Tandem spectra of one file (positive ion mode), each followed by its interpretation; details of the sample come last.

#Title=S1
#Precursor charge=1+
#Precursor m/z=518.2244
85.029;54 = C4H5O2+
87.045;5 = C4H7O2+
89.060;38 = C4H9O2+
97.029;17 = C5H5O2+
99.045;9 = C5H7O2+
101.060;4
103.039;71 = C4H7O3+
109.029;13 = C6H5O2+
127.039;100 = C6H7O3+
133.086;22 = C6H13O3+
145.050;90 = C6H9O4+
163.060;55 = C6H11O5+
177.112;7 = C8H17O4+
187.060;7 = C8H11O5+
195.102;13 = C11H15O3+
247.081;19 = C10H15O7+
261.112;11 = C15H17O4+
271.081;15 = C12H15O7+
285.112;6
289.092;12 = C12H17O8+
303.123;17
307.102;16 = C12H19O9+
$$$$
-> Likely formula C23H32O12 ([M+NH4]+, ion C23H36NO12+). Likely class: Saccharolipids. Estimated probability 0.97. tR 764 s.
Ranked candidates for C23H32O12 [M+NH4]+: 0.22 C=CCc1cc(OC)c(OC2OC(COC(=O)CC(C)(O)CC(=O)O)C(O)C(O)C2O)c(OC)c1 (in silico); 0.78 none of these

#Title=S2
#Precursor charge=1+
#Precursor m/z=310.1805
58.066;18 = C3H8N+
101.060;2
234.105;4
250.099;12 = C17H14O2+•
265.122;48 = C18H17O2+ (loss of C2H7N)
310.180;100 = precursor
$$$$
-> Ion formula C20H24NO2+; adduct and structure open. Estimated probability 1.00. tR 766 s.

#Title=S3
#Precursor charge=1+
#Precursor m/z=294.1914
58.066;8
97.102;3
125.096;6 = C8H13O+ (loss of C5H15NO5)
189.112;5 = C9H17O4+ (loss of C4H11NO2)
203.127;2
215.128;55 = C11H19O4+ (loss of C2H9NO2)
241.144;4 = C13H21O4+ (loss of 2 H2O + NH3)
249.091;9
259.154;100 = C13H23O5+ (loss of H2O + NH3)
277.164;4 = C13H25O6+ (loss of NH3)
$$$$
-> Ion formula C13H28NO6+; adduct and structure open. Estimated probability 1.00. tR 785 s.

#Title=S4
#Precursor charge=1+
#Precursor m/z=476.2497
95.086;3
109.102;15 = C8H13+
119.086;10 = C9H11+
123.081;2
133.101;3
135.117;23 = C10H15+
137.096;3
151.148;2
175.148;18 = C13H19+
193.159;24 = C13H21O+
211.169;100 = C13H23O2+
459.222;6 = C22H35O10+ (loss of NH3)
$$$$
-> Likely formula C22H34O10 ([M+NH4]+, ion C22H38NO10+). Estimated probability 0.98. tR 798 s.
Ranked candidates for C22H34O10 [M+NH4]+: 0.40 CC1=CC(=O)CC(C)(C)C1CCC(C)OC1OC(COC(=O)CC(=O)O)C(O)C(O)C1O; 0.60 none of these

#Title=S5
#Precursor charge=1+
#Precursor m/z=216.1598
69.071;3 = C5H9+ (loss of C6H13NO3)
97.065;2 = C6H9O+ (loss of C5H13NO2)
107.086;2 = C8H11+ (loss of C3H11NO3)
135.117;14 = C10H15+ (loss of CH7NO3)
152.144;12 = C10H18N+ (loss of CH2O2 + H2O)
153.128;9 = C10H17O+ (loss of CH5NO2)
163.112;3 = C11H15O+ (loss of 2 H2O + NH3)
170.154;7 = C10H20NO+ (loss of CH2O2)
180.139;5 = C11H18NO+ (loss of 2 H2O)
181.123;3 = C11H17O2+ (loss of H2O + NH3)
198.149;100 = C11H20NO2+ (loss of H2O)
199.133;3 = C11H19O3+ (loss of NH3)
$$$$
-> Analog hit: a known compound | CCCC(C)CC(CN)CC(=O)O | [M+H]+ | delta +27.9949 | +CO. Formula C11H21NO3, [M+H]+. Treat the relationship as a lead only. tR 791 s.

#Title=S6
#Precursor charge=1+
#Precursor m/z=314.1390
121.065;22 = C8H9O+ (loss of C10H11NO3)
145.028;16 = C9H5O2+ (loss of C9H15NO2)
177.055;100 = C10H9O3+ (loss of C8H11NO)
314.139;54 = precursor
$$$$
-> Ion formula C18H20NO4+; adduct and structure open. Estimated probability 1.00. tR 767 s.

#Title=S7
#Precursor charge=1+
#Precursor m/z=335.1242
69.071;69 = C5H9+
97.065;13 = C6H9O+
137.060;4 = C8H9O2+ (loss of C8H10N2O4)
138.055;4 = C7H8NO2+ (loss of C9H11NO4)
140.071;10 = C7H10NO2+ (loss of C9H9NO4)
150.055;100 = C8H8NO2+ (loss of C8H11NO4)
166.050;12 = C8H8NO3+ (loss of C8H11NO3)
174.128;7 = C12H16N+ (loss of C4H3NO6)
190.122;5 = C12H16NO+ (loss of C4H3NO5)
202.123;9 = C13H16NO+ (loss of C3H3NO5)
218.118;38 = C13H16NO2+ (loss of C3H3NO4)
228.102;15 = C14H14NO2+ (loss of C2H5NO4)
246.113;35 = C14H16NO3+ (loss of C2H3NO3)
271.108;6 = C15H15N2O3+ (loss of CH2O2 + H2O)
272.092;5 = C15H14NO4+ (loss of CH5NO2)
273.124;5 = C15H17N2O3+ (loss of CH2O3)
274.108;4 = C15H16NO4+ (loss of CH3NO2)
287.103;9 = C15H15N2O4+ (loss of CH4O2)
289.118;15 = C15H17N2O4+ (loss of CH2O2)
299.103;9 = C16H15N2O4+ (loss of 2 H2O)
317.113;47 = C16H17N2O5+ (loss of H2O)
335.124;90 = precursor
$$$$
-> Ion formula C16H19N2O6+; adduct and structure open. Estimated probability 0.95. tR 771 s.

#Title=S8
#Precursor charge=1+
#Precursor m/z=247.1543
55.019;15 = C3H3O+ (loss of C9H20O4)
57.034;2
59.050;35 = C3H7O+ (loss of C9H16O4)
113.060;100 = C6H9O2+ (loss of C6H14O3)
117.091;6 = C6H13O2+ (loss of C6H10O3)
$$$$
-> Likely formula C12H22O5 ([M+H]+, ion C12H23O5+). Estimated probability 0.99. tR 786 s.

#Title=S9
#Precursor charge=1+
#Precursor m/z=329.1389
123.044;11 = C7H7O2+
133.029;8 = C8H5O2+ (loss of C11H16O3)
137.060;22 = C8H9O2+ (loss of C11H12O3)
151.076;100 = C9H11O2+ (loss of C10H10O3)
153.055;4 = C8H9O3+ (loss of C11H12O2)
165.055;42 = C9H9O3+ (loss of C10H12O2)
177.055;7 = C10H9O3+ (loss of C9H12O2)
179.071;3
189.091;5 = C12H13O2+ (loss of C7H8O3)
311.127;3
329.138;36 = precursor
$$$$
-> Ion formula C19H21O5+; adduct and structure open. Estimated probability 1.00. tR 799 s.

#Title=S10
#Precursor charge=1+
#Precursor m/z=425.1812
83.050;28 = C5H7O+
97.029;5 = C5H5O2+
109.029;6 = C6H5O2+
127.039;11 = C6H7O3+
135.081;33 = C9H11O+
149.096;5 = C10H13O+
173.096;5 = C12H13O+
183.117;9 = C14H15+
185.096;7 = C13H13O+
187.112;7 = C13H15O+
199.112;34 = C14H15O+
203.107;25 = C13H15O2+
209.096;8 = C15H13O+
212.083;5
215.107;86 = C14H15O2+
217.123;9 = C14H17O2+
227.107;54 = C15H15O2+ (loss of C6H14O7)
233.117;41 = C14H17O3+ (loss of C7H12O6)
245.117;100 = C15H17O3+ (loss of C6H12O6)
263.128;27 = C15H19O4+ (loss of C6H10O5)
371.149;35 = C21H23O6+ (loss of 3 H2O)
389.159;15
$$$$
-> Likely formula C21H28O9 ([M+H]+, ion C21H29O9+). Estimated probability 0.97. tR 766 s.
Ranked candidates for C21H28O9 [M+H]+: 0.43 CC(C=CC1(O)C(C)=CC(=O)CC1(C)COC(=O)CC(C)(O)CC(=O)O)=CC(=O)O; 0.10 CC(C=CC1(O)C(C)=CC(=O)CC1(C)CO)=CC(=O)OC(C)(CC(=O)O)CC(=O)O; 0.47 none of these

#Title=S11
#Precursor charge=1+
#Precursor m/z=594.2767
85.029;47 = C4H5O2+
97.029;7 = C5H5O2+
103.039;48 = C4H7O3+
107.071;5 = C4H11O3+
109.029;6 = C6H5O2+
119.086;4
127.039;75 = C6H7O3+
137.060;15 = C8H9O2+
145.050;80 = C6H9O4+
147.081;4
163.060;100 = C6H11O5+
165.091;80 = C10H13O2+
187.060;10 = C8H11O5+
197.081;4 = C10H13O4+
205.071;7 = C8H13O6+
271.081;15 = C12H15O7+
289.092;19 = C12H17O8+
307.103;82 = C12H19O9+
377.145;10 = C16H25O10+
395.155;22 = C16H27O11+ (loss of C10H17NO3)
413.166;21 = C16H29O12+ (loss of C10H15NO2)
594.273;4 = precursor
$$$$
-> Likely formula C26H40O14 ([M+NH4]+, ion C26H44NO14+). Estimated probability 0.78. tR 770 s.

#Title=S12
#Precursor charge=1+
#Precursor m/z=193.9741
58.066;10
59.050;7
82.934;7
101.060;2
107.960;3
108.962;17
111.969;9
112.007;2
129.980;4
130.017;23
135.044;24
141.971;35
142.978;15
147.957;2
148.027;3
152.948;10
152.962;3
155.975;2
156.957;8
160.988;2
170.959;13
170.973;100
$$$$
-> Unassigned. tR 741 s.

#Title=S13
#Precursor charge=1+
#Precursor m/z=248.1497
83.086;6 = C6H11+ (loss of C5H11NO5)
85.065;13 = C5H9O+ (loss of C6H13NO4)
93.070;7 = C7H9+ (loss of C4H13NO5)
111.081;78 = C7H11O+ (loss of C4H11NO4)
113.060;4
129.091;42 = C7H13O2+ (loss of C4H9NO3)
171.102;100 = C9H15O3+ (loss of C2H7NO2)
224.928;2
$$$$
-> Likely formula C11H18O5 ([M+NH4]+, ion C11H22NO5+). Estimated probability 0.95. tR 743 s.
Ranked candidates for C11H18O5 [M+NH4]+: 0.06 [(2S,3R,6S)-3-acetyloxy-6-methyloxan-2-yl]methyl acetate, CC(=O)OCC1OC(C)CCC1OC(C)=O; 0.03 CC(=O)OC1CC(C)OC(C)C1OC(C)=O (in silico); 0.03 [(2S,4R)-4-acetyloxy-6-methyloxan-2-yl]methyl acetate, CC(=O)OCC1CC(OC(C)=O)CC(C)O1; 0.88 none of these

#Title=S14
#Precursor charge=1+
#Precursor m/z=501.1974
85.029;65 = C4H5O2+
97.029;20 = C5H5O2+
99.045;12 = C5H7O2+
103.039;81 = C4H7O3+
105.034;27 = C7H5O+
106.037;12
109.029;14 = C6H5O2+
127.039;98 = C6H7O3+
145.050;100 = C6H9O4+
154.062;5
163.060;49 = C6H11O5+
187.060;6 = C8H11O5+
195.102;16 = C11H15O3+
247.081;18 = C10H15O7+
261.113;14 = C15H17O4+
271.081;11 = C12H15O7+
285.112;9
289.092;8 = C12H17O8+
303.123;22 = C17H19O5+ (loss of C6H14O7)
307.103;9 = C12H19O9+ (loss of C11H14O3)
321.096;6
322.100;15
$$$$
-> Likely formula C23H32O12 ([M+H]+, ion C23H33O12+). Estimated probability 0.84. tR 765 s.
Ranked candidates for C23H32O12 [M+H]+: 0.21 C=CCc1cc(OC)c(OC2OC(COC(=O)CC(C)(O)CC(=O)O)C(O)C(O)C2O)c(OC)c1 (in silico); 0.79 none of these

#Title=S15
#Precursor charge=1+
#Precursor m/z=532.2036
69.034;5 = C4H5O+
81.034;7 = C5H5O+
85.029;28 = C4H5O2+
97.029;40 = C5H5O2+
99.045;15 = C5H7O2+
103.040;29 = C4H7O3+
105.070;6 = C8H9+
109.029;27 = C6H5O2+
127.039;100 = C6H7O3+
133.917;6
145.050;68 = C6H9O4+
187.061;12 = C8H11O5+
213.039;5 = C9H9O6+
231.050;34 = C9H11O7+
249.060;5 = C9H13O8+
253.071;5 = C12H13O6+
271.081;46 = C12H15O7+
289.092;15 = C12H17O8+
291.071;26 = C11H15O9+
375.093;22 = C15H19O11+ (loss of C8H15NO2)
393.103;43 = C15H21O12+ (loss of C8H13NO)
485.815;6
$$$$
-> Likely formula C23H30O13 ([M+NH4]+, ion C23H34NO13+). Estimated probability 0.95. tR 798 s.

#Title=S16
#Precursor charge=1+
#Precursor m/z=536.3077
85.029;43 = C4H5O2+
95.086;11 = C7H11+
97.029;6 = C5H5O2+
99.081;4 = C6H11O+
103.039;52 = C4H7O3+
107.086;7 = C8H11+
109.029;5 = C6H5O2+
121.101;16 = C9H13+
127.039;63 = C6H7O3+
135.117;5 = C10H15+
145.050;64 = C6H9O4+
163.060;71 = C6H11O5+
177.164;100 = C13H21+
187.061;6 = C8H11O5+
195.174;18 = C13H23O+
205.071;5 = C8H13O6+
213.185;23 = C13H25O2+
271.081;8 = C12H15O7+
289.092;10 = C12H17O8+
307.102;39 = C12H19O9+
483.259;9 = C25H39O9+ (loss of 2 H2O + NH3)
501.270;5 = C25H41O10+ (loss of H2O + NH3)
$$$$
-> Likely formula C25H42O11 ([M+NH4]+, ion C25H46NO11+). Estimated probability 0.99. tR 790 s.

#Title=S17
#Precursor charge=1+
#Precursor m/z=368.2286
201.112;100 = C10H17O4+ (loss of C6H17NO4)
245.138;10
289.165;3
333.191;34 = C16H29O7+ (loss of H2O + NH3)
351.202;12 = C16H31O8+ (loss of NH3)
$$$$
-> Likely formula C16H30O8 ([M+NH4]+, ion C16H34NO8+). Estimated probability 0.99. tR 748 s.
Ranked candidates for C16H30O8 [M+NH4]+: 0.48 O=C(O)CCCCCCC(=O)OCCOCCOCCOCCO; 0.05 O=C(CCCCCCC(=O)OCCOCCO)OCCOCCO (in silico); 0.47 none of these

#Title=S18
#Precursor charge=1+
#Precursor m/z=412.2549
89.060;2
129.128;5 = C8H17O+
133.086;2
183.102;3
201.112;100 = C10H17O4+
245.139;10
289.165;6
333.191;3
377.217;27 = C18H33O8+ (loss of H2O + NH3)
395.228;11 = C18H35O9+ (loss of NH3)
412.255;3 = precursor
$$$$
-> Likely formula C18H34O9 ([M+NH4]+, ion C18H38NO9+). Estimated probability 0.92. tR 782 s.
Ranked candidates for C18H34O9 [M+NH4]+: 0.20 O=C(O)CCCCCCC(=O)OCCOCCOCCOCCOCCO (in silico); 0.80 none of these

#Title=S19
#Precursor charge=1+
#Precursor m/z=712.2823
85.029;51 = C4H5O2+
97.029;17 = C5H5O2+
103.039;66 = C4H7O3+
109.029;16 = C6H5O2+
127.039;100 = C6H7O3+
137.060;31 = C8H9O2+
145.050;82 = C6H9O4+
163.060;62 = C6H11O5+
167.070;19 = C9H11O3+
173.060;18 = C11H9O2+
175.075;63 = C11H11O2+
187.075;14 = C12H11O2+
205.086;86 = C12H13O3+
217.086;27 = C13H13O3+
235.096;58 = C13H15O4+
247.097;10 = C14H15O4+
265.107;68 = C14H17O5+
271.080;9
289.091;14
307.102;23
353.139;16 = C21H21O5+
371.149;54 = C21H23O6+
$$$$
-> Likely formula C33H42O16 ([M+NH4]+, ion C33H46NO16+). Estimated probability 0.99. tR 759 s.
Ranked candidates for C33H42O16 [M+NH4]+: 0.09 COc1cc(C2OCC3C(c4cc(OC)c(O)c(OC)c4)OCC23)ccc1OC1OC(COC(=O)CC(C)(O)CC(=O)O)C(O)C(O)C1O (in silico); 0.05 COc1cc(C2OCC3C(c4cc(OC)c(OC5OC(COC(=O)CC(C)(O)CC(=O)O)C(O)C(O)C5O)c(OC)c4)OCC23)ccc1O (in silico); 0.86 none of these

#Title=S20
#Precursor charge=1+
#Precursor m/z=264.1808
55.019;2
59.050;21 = C3H7O+
73.029;59 = C3H5O2+ (loss of C9H21NO3)
101.060;2
113.060;36 = C6H9O2+ (loss of C6H17NO3)
117.092;4
131.070;100 = C6H11O3+ (loss of C6H15NO2)
171.102;2
189.112;24 = C9H17O4+ (loss of C3H9NO)
247.154;55 = C12H23O5+ (loss of NH3)
$$$$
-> Likely formula C12H22O5 ([M+NH4]+, ion C12H26NO5+). Estimated probability 0.96. tR 733 s.
Ranked candidates for C12H22O5 [M+NH4]+: 0.15 O=C1CCOCCCOCCCOCCCO1 (in silico); 0.85 none of these

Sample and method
Species: Piper nigrum
Acquired on: Q Exactive
Material: leaf
Dataset: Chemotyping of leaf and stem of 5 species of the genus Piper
